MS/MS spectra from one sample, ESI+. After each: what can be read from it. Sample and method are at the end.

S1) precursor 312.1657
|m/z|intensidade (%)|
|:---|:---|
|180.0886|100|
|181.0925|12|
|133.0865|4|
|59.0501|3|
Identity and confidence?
No annotation. Observed at 3.2 min.

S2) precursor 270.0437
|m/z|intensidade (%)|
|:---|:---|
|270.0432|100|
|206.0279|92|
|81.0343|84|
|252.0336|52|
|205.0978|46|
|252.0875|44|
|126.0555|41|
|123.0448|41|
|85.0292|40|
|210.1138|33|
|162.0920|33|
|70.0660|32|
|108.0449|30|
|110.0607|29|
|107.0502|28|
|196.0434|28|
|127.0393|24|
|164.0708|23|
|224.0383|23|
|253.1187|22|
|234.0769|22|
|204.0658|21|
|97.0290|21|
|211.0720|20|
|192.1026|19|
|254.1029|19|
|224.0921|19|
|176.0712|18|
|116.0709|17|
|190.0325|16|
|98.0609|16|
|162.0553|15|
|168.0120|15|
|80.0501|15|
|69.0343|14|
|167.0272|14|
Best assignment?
Formula only (level 4): C11H11NO5S, [M+H]+. Observed at 3.2 min.
Peak assignments: 270.0432 = C11H12NO5S+ precursor | 252.0336 = C11H10NO4S+ (H2O lost) | 224.0383 = C10H10NO3S+ (CH2O2 lost) | 206.0279 = C10H8NO2S+ (CH2O2 + H2O lost) | 204.0658 = C11H10NO3+ (H2O2S lost) | 196.0434 = C9H10NO2S+ (C2H2O3 lost) | 190.0325 = C10H8NOS+ (CH4O4 lost) | 176.0712 = C10H10NO2+ (CH2O3S lost) | 168.0120 = C7H6NO2S+ | 164.0708 = C9H10NO2+ | 162.0920 = C10H12NO+ | 162.0553 = C9H8NO2+ | 127.0393 = C6H7O3+ | 126.0555 = C6H8NO2+ | 123.0448 = C7H7O2+ | 110.0607 = C6H8NO+ | 108.0449 = C6H6NO+ | 107.0502 = C7H7O+ | 98.0609 = C5H8NO+ | 97.0290 = C5H5O2+ | 85.0292 = C4H5O2+ | 81.0343 = C5H5O+ | 80.0501 = C5H6N+ | 70.0660 = C4H8N+ | 69.0343 = C4H5O+

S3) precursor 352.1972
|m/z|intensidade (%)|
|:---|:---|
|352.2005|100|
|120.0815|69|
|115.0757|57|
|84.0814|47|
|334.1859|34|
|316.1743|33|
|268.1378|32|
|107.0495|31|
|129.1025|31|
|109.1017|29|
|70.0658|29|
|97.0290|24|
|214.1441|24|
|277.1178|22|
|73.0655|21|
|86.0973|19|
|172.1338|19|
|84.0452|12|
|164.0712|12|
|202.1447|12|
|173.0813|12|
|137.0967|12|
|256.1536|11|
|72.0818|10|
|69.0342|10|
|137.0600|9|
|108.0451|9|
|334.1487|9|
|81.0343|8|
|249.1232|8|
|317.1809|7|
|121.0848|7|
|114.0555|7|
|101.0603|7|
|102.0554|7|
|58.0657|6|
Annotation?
Unknown. Observed at 3.3 min.

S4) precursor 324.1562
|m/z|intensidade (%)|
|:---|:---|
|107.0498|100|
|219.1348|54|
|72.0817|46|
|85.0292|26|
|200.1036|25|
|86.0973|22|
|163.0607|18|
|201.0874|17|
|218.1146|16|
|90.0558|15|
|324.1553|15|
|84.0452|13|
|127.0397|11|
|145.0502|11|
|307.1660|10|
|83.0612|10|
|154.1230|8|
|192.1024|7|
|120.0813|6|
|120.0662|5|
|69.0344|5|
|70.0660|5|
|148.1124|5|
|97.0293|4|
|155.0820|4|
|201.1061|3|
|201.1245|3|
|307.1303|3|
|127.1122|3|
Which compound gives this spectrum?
C15H22N3O5+; most likely C15H21N3O5 as [M+H]+. No structure assigned. Confidence 0.83. Observed at 3.3 min.
Peak assignments: 324.1553 = C15H22N3O5+ precursor | 219.1348 = C9H19N2O4+ | 218.1146 = C8H16N3O4+ | 201.0874 = C8H13N2O4+ | 200.1036 = C8H14N3O3+ | 192.1024 = C11H14NO2+ | 163.0607 = C6H11O5+ | 154.1230 = C9H16NO+ | 148.1124 = C10H14N+ | 145.0502 = C6H9O4+ | 127.0397 = C6H7O3+ | 120.0813 = C8H10N+ | 120.0662 = C4H10NO3+ | 107.0498 = C7H7O+ | 97.0293 = C5H5O2+ | 90.0558 = C3H8NO2+ | 86.0973 = C5H12N+ | 85.0292 = C4H5O2+ | 84.0452 = C4H6NO+ | 83.0612 = C4H7N2+ | 72.0817 = C4H10N+ | 70.0660 = C4H8N+ | 69.0344 = C4H5O+

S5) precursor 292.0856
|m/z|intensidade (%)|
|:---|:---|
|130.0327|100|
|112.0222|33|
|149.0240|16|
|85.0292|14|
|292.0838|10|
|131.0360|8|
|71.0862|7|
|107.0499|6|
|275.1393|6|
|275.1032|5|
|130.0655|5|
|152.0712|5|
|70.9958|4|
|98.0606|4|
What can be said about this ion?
C11H18NO6S+; most likely C11H17NO6S as [M+H]+. No structure assigned. Confidence 0.99. Observed at 3.3 min.
Structure candidates for C11H17NO6S [M+H]+, most likely first: 0.14 Cc1nc(COC2OC(CO)C(O)C(O)C2O)cs1 (in silico) | 0.86 none of these
Peak assignments: 292.0838 = C11H18NO6S+ precursor | 152.0712 = C8H10NO2+ | 149.0240 = C8H5O3+ | 130.0655 = C9H8N+ | 130.0327 = C5H8NOS+ | 112.0222 = C5H6NS+ | 107.0499 = C7H7O+ | 98.0606 = C5H8NO+ | 85.0292 = C4H5O2+ | 71.0862 = C5H11+ | 70.9958 = C3H3S+

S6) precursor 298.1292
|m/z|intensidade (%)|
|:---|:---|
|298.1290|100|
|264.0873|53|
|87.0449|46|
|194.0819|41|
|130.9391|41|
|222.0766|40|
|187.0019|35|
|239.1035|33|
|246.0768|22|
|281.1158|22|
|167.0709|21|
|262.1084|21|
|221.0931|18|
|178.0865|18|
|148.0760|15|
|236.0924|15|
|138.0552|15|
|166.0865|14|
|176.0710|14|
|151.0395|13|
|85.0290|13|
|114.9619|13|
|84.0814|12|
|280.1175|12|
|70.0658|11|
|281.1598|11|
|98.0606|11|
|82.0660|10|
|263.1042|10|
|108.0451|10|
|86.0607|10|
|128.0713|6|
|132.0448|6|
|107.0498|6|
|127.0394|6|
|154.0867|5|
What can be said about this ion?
Composition C14H20NO6+; not identified further. Confidence 0.99. Observed at 3.3 min.
Peak assignments: 298.1290 = C14H20NO6+ precursor | 264.0873 = C13H14NO5+ (CH6O lost) | 262.1084 = C14H16NO4+ (2 H2O lost) | 246.0768 = C13H12NO4+ (CH8O2 lost) | 236.0924 = C12H14NO4+ (C2H6O2 lost) | 222.0766 = C11H12NO4+ (C3H8O2 lost) | 194.0819 = C10H12NO3+ | 178.0865 = C10H12NO2+ | 176.0710 = C10H10NO2+ | 167.0709 = C9H11O3+ | 166.0865 = C9H12NO2+ | 154.0867 = C8H12NO2+ | 151.0395 = C8H7O3+ | 148.0760 = C9H10NO+ | 138.0552 = C7H8NO2+ | 132.0448 = C8H6NO+ | 128.0713 = C6H10NO2+ | 127.0394 = C6H7O3+ | 108.0451 = C6H6NO+ | 107.0498 = C7H7O+ | 98.0606 = C5H8NO+ | 87.0449 = C4H7O2+ | 86.0607 = C4H8NO+ | 85.0290 = C4H5O2+ | 84.0814 = C5H10N+ | 82.0660 = C5H8N+ | 70.0658 = C4H8N+

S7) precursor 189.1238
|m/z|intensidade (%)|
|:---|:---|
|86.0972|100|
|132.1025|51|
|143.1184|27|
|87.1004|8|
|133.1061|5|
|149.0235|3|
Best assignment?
Composition C8H17N2O3+; not identified further. Confidence 1.00. Observed at 3.3 min.
Peak assignments: 143.1184 = C7H15N2O+ (CH2O2 lost) | 132.1025 = C6H14NO2+ (C2H3NO lost) | 86.0972 = C5H12N+

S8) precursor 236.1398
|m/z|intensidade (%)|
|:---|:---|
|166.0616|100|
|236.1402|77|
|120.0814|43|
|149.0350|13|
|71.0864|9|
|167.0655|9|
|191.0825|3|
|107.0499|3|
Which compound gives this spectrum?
Ion formula probably C12H18N3O2+. Confidence 0.84. Observed at 3.3 min.
Peak assignments: 236.1402 = C12H18N3O2+ precursor | 166.0616 = C7H8N3O2+ (C5H10 lost) | 149.0350 = C7H5N2O2+ (C5H13N lost) | 120.0814 = C8H10N+ | 71.0864 = C5H11+

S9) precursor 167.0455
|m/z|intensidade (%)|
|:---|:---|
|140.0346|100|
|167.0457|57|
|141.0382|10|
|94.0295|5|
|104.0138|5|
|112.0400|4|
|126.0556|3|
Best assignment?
C7H7N2O3+; most likely C7H6N2O3 as [M+H]+. No structure assigned. Confidence 0.97. Observed at 3.3 min.
Structure candidates for C7H6N2O3 [M+H]+, most likely first: 0.09 2-carbamoylpyridine-4-carboxylic acid, NC(=O)c1cc(C(=O)O)ccn1 | 0.06 6-carbamoylpyridine-2-carboxylic acid, NC(=O)c1cccc(C(=O)O)n1 | 0.85 none of these
Peak assignments: 167.0457 = C7H7N2O3+ precursor | 140.0346 = C6H6NO3+ (HCN lost) | 112.0400 = C5H6NO2+ (C2HNO lost) | 94.0295 = C5H4NO+ (C2H3NO2 lost)

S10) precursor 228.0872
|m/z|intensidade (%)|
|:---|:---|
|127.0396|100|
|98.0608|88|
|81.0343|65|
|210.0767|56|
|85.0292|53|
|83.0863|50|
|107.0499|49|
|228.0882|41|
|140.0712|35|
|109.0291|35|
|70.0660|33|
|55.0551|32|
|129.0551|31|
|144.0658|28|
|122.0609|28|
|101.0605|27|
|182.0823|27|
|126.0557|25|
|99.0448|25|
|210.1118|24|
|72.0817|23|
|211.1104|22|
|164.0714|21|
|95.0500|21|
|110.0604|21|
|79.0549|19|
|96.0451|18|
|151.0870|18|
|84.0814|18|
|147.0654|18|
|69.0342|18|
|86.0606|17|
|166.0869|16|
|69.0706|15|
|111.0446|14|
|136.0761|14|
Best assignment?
Composition C10H14NO5+; not identified further. Confidence 0.99. Observed at 3.3 min.
Peak assignments: 228.0882 = C10H14NO5+ precursor | 210.0767 = C10H12NO4+ (H2O lost) | 182.0823 = C9H12NO3+ (CH2O2 lost) | 166.0869 = C9H12NO2+ (CH2O3 lost) | 164.0714 = C9H10NO2+ (CH2O2 + H2O lost) | 147.0654 = C6H11O4+ (C4H3NO lost) | 144.0658 = C6H10NO3+ (C4H4O2 lost) | 140.0712 = C7H10NO2+ (C3H4O3 lost) | 136.0761 = C8H10NO+ (C2H4O4 lost) | 129.0551 = C6H9O3+ (C4H5NO2 lost) | 127.0396 = C6H7O3+ | 126.0557 = C6H8NO2+ | 122.0609 = C7H8NO+ | 111.0446 = C6H7O2+ | 110.0604 = C6H8NO+ | 109.0291 = C6H5O2+ | 107.0499 = C7H7O+ | 101.0605 = C5H9O2+ | 99.0448 = C5H7O2+ | 98.0608 = C5H8NO+ | 96.0451 = C5H6NO+ | 95.0500 = C6H7O+ | 86.0606 = C4H8NO+ | 85.0292 = C4H5O2+ | 84.0814 = C5H10N+ | 83.0863 = C6H11+ | 81.0343 = C5H5O+ | 79.0549 = C6H7+ | 72.0817 = C4H10N+ | 70.0660 = C4H8N+ | 69.0706 = C5H9+ | 69.0342 = C4H5O+ | 55.0551 = C4H7+

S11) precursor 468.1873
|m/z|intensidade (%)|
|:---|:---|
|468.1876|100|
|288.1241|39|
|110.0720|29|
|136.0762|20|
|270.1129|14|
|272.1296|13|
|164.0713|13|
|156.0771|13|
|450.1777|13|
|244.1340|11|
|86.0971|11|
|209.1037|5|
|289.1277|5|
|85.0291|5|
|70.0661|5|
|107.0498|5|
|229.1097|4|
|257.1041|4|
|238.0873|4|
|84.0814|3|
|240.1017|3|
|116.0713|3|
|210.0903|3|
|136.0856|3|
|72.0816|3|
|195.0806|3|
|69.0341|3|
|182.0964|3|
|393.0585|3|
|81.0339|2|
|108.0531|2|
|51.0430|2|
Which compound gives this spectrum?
C22H30NO10+; most likely C22H29NO10 as [M+H]+. No structure assigned. Confidence 0.91. Observed at 3.3 min.
Peak assignments: 468.1876 = C22H30NO10+ precursor | 450.1777 = C22H28NO9+ (H2O lost) | 288.1241 = C16H18NO4+ | 272.1296 = C16H18NO3+ | 257.1041 = C12H17O6+ | 244.1340 = C15H18NO2+ | 238.0873 = C15H12NO2+ | 209.1037 = C8H17O6+ | 195.0806 = C14H11O+ | 164.0713 = C9H10NO2+ | 136.0762 = C8H10NO+ | 116.0713 = C5H10NO2+ | 107.0498 = C7H7O+ | 86.0971 = C5H12N+ | 85.0291 = C4H5O2+ | 84.0814 = C5H10N+ | 81.0339 = C5H5O+ | 72.0816 = C4H10N+ | 70.0661 = C4H8N+ | 69.0341 = C4H5O+

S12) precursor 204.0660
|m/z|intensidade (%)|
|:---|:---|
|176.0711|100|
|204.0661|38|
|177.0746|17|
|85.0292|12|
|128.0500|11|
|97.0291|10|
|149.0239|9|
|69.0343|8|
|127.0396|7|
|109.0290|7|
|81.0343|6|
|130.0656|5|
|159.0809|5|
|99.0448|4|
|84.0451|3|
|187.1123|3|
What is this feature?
Composition C11H10NO3+; not identified further. Confidence 1.00. Observed at 3.4 min.
Peak assignments: 204.0661 = C11H10NO3+ precursor | 176.0711 = C10H10NO2+ (CO lost) | 149.0239 = C8H5O3+ (C3H5N lost) | 130.0656 = C9H8N+ (C2H2O3 lost) | 128.0500 = C9H6N+ (C2H4O3 lost) | 127.0396 = C6H7O3+ (C5H3N lost) | 109.0290 = C6H5O2+ (C5H5NO lost) | 99.0448 = C5H7O2+ | 97.0291 = C5H5O2+ | 85.0292 = C4H5O2+ | 81.0343 = C5H5O+ | 69.0343 = C4H5O+

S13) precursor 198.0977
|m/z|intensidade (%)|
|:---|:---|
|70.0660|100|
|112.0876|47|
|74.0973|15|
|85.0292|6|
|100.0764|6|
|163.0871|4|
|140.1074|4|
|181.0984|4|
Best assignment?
Composition C6H16NO6+; not identified further. Confidence 0.97. Observed at 3.4 min.
Peak assignments: 85.0292 = C4H5O2+

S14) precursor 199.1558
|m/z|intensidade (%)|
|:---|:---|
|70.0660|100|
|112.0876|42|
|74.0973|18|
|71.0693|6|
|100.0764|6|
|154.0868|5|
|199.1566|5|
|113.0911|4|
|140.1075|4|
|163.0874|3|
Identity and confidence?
Composition C9H19N4O+; not identified further. Confidence 1.00. Observed at 3.4 min.
Peak assignments: 199.1566 = C9H19N4O+ precursor | 112.0876 = C5H10N3+ (C4H9NO lost) | 100.0764 = C5H10NO+ (C4H9N3 lost) | 74.0973 = C4H12N+ | 70.0660 = C4H8N+

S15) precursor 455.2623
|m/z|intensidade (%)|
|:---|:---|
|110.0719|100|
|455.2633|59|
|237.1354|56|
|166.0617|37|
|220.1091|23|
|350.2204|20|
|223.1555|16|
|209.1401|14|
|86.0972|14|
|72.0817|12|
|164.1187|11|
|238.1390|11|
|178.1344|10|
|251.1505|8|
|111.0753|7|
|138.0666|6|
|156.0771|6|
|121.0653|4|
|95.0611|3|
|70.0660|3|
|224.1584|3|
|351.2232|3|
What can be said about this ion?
C20H35N6O6+; most likely C20H34N6O6 as [M+H]+. No structure assigned. Class: Polypeptides. Confidence 0.99. Observed at 3.4 min.
Peak assignments: 455.2633 = C20H35N6O6+ precursor | 350.2204 = C17H28N5O3+ | 251.1505 = C11H23O6+ | 223.1555 = C10H23O5+ | 220.1091 = C11H14N3O2+ | 178.1344 = C10H16N3+ | 166.0617 = C7H8N3O2+ | 164.1187 = C9H14N3+ | 156.0771 = C6H10N3O2+ | 138.0666 = C6H8N3O+ | 110.0719 = C5H8N3+ | 86.0972 = C5H12N+ | 72.0817 = C4H10N+

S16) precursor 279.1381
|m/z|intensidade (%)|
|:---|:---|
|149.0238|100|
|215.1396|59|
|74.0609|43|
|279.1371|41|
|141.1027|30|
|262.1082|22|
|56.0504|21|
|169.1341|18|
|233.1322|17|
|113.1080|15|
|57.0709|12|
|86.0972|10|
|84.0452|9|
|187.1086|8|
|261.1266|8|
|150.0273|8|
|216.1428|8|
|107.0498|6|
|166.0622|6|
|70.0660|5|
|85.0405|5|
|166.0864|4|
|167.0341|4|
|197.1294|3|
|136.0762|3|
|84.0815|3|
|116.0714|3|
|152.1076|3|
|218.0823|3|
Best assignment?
C11H23N2O4S+; most likely C11H22N2O4S as [M+H]+. No structure assigned. Confidence 0.96. Observed at 3.4 min.
Structure candidates for C11H22N2O4S [M+H]+, most likely first: 0.06 CCC(C)C(NC(=O)C(N)CCS(C)=O)C(=O)O (in silico) | 0.05 CC(C)CC(NC(=O)C(N)CCS(C)=O)C(=O)O (in silico) | 0.03 Ile-Met(O), CCC(C)C(N)C(=O)NC(CC[S+](C)[O-])C(=O)O | 0.86 none of these
Peak assignments: 279.1371 = C11H23N2O4S+ precursor | 233.1322 = C10H21N2O2S+ (CH2O2 lost) | 215.1396 = C10H19N2O3+ (CH4OS lost) | 187.1086 = C8H15N2O3+ (C3H8OS lost) | 169.1341 = C9H17N2O+ | 149.0238 = C8H5O3+ | 141.1027 = C7H13N2O+ | 113.1080 = C6H13N2+ | 107.0498 = C7H7O+ | 86.0972 = C5H12N+ | 85.0405 = C3H5N2O+ | 84.0452 = C4H6NO+ | 74.0609 = C3H8NO+ | 70.0660 = C4H8N+ | 57.0709 = C4H9+ | 56.0504 = C3H6N+

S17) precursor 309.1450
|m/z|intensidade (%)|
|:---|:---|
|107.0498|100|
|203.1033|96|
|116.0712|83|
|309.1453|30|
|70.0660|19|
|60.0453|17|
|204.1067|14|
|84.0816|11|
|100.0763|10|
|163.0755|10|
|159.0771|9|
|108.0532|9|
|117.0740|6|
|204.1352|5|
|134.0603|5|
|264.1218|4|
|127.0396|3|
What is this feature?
C15H21N2O5+; most likely C15H20N2O5 as [M+H]+. No structure assigned. Confidence 0.99. Observed at 3.5 min.
Structure candidates for C15H20N2O5 [M+H]+, most likely first: 0.11 O=C(O)C1CCCN1C(=O)C(CO)NCc1ccccc1O (in silico) | 0.89 none of these
Peak assignments: 309.1453 = C15H21N2O5+ precursor | 203.1033 = C8H15N2O4+ | 163.0755 = C10H11O2+ | 159.0771 = C6H11N2O3+ | 134.0603 = C8H8NO+ | 116.0712 = C5H10NO2+ | 107.0498 = C7H7O+ | 100.0763 = C5H10NO+ | 84.0816 = C5H10N+ | 70.0660 = C4H8N+ | 60.0453 = C2H6NO+

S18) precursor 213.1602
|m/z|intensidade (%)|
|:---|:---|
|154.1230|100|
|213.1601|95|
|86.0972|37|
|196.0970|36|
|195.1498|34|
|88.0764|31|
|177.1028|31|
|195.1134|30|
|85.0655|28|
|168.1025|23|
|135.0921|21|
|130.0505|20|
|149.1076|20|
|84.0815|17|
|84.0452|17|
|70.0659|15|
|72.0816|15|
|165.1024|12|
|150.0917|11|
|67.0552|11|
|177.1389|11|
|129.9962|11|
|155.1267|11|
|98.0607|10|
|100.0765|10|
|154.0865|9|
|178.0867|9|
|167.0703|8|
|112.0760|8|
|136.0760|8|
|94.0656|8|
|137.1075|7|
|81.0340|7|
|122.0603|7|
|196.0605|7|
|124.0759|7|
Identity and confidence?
Composition C11H21N2O2+; not identified further. Confidence 0.95. Observed at 3.5 min.
Peak assignments: 213.1601 = C11H21N2O2+ precursor | 195.1498 = C11H19N2O+ (H2O lost) | 177.1389 = C11H17N2+ (2 H2O lost) | 168.1025 = C9H14NO2+ (C2H7N lost) | 165.1024 = C9H13N2O+ (C2H8O lost) | 154.1230 = C9H16NO+ (C2H5NO lost) | 154.0865 = C8H12NO2+ (C3H9N lost) | 150.0917 = C9H12NO+ (C2H9NO lost) | 149.1076 = C9H13N2+ (C2H8O2 lost) | 137.1075 = C8H13N2+ (C3H8O2 lost) | 136.0760 = C8H10NO+ (C3H11NO lost) | 135.0921 = C8H11N2+ (C3H10O2 lost) | 124.0759 = C7H10NO+ (C4H11NO lost) | 112.0760 = C6H10NO+ | 100.0765 = C5H10NO+ | 98.0607 = C5H8NO+ | 94.0656 = C6H8N+ | 88.0764 = C4H10NO+ | 86.0972 = C5H12N+ | 85.0655 = C5H9O+ | 84.0815 = C5H10N+ | 84.0452 = C4H6NO+ | 81.0340 = C5H5O+ | 72.0816 = C4H10N+ | 70.0659 = C4H8N+ | 67.0552 = C5H7+

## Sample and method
Sample origin: Cyrtopodium glutiniferum
Instrument: Q Exactive Plus
Preparation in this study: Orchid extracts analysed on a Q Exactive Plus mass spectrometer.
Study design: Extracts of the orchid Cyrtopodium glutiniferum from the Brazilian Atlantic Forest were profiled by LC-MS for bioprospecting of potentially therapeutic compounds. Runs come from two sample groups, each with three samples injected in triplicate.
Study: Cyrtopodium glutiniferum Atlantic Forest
